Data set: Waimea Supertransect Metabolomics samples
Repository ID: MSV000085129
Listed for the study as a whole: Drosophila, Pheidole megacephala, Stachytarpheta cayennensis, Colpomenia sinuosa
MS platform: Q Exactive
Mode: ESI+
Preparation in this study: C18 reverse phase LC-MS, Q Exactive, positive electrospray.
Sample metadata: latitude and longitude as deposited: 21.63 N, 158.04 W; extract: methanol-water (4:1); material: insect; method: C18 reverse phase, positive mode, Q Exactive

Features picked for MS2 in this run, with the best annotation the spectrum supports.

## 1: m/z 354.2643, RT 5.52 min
above 25% of base peak:
308.259 315.254 [C18H35O4+ (loss of C2HN)]
5-25%:
81.071 [C6H9+] 83.086 [C6H11+] 95.086 [C7H11+] 97.102 [C7H13+] 109.102 [C8H13+] 121.102 [C9H13+] 135.117 [C10H15+] 149.133 [C11H17+] 233.227 [C17H29+] 251.238 [C17H31O+] 279.232 297.243 [C18H33O3+ (loss of C2H3NO)]
ID: Ion formula C20H36NO4+; adduct and structure open. Estimated probability 0.99.

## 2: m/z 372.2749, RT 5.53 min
above 25% of base peak:
308.259 [C19H34NO2+ (loss of CH2O2 + H2O)] 315.253 [C18H35O4+ (loss of C2H3NO)] 354.264
5-25%:
76.040 [C2H6NO2+] 81.071 [C6H9+] 95.086 [C7H11+] 109.102 [C8H13+] 121.102 [C9H13+] 135.117 [C10H15+] 233.227 [C17H29+] 251.237 [C17H31O+] 279.232 297.243 [C18H33O3+ (loss of C2H5NO2)] 336.254 [C20H34NO3+ (loss of 2 H2O)]
ID: Ion C20H38NO5+, likely [M+H]+ of C20H37NO5; structure open. Estimated probability 0.99.
Possible structures for C20H37NO5 [M+H]+ (probability): 0.23 18-(carboxymethylamino)-18-oxooctadecanoic acid, O=C(O)CCCCCCCCCCCCCCCCC(=O)NCC(=O)O (in silico); 0.77 other

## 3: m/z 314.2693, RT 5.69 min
above 25% of base peak:
296.259 [C18H34NO2+ (loss of H2O)]
5-25%:
81.071 [C6H9+] 83.086 [C6H11+] 95.086 [C7H11+] 97.102 [C7H13+] 109.102 [C8H13+] 121.102 [C9H13+] 135.117 [C10H15+] 152.144 [C10H18N+] 166.159 [C11H20N+] 180.175 [C12H22N+] 194.191 [C13H24N+] 250.253 [C17H32N+ (loss of CH2O2 + H2O)] 278.248
ID: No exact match. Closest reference: FA 18:2;O ([M+H]+ 297.2424), shifted by +17.0265 (+H3N). Ion formula C18H36NO3+. The link is tentative.
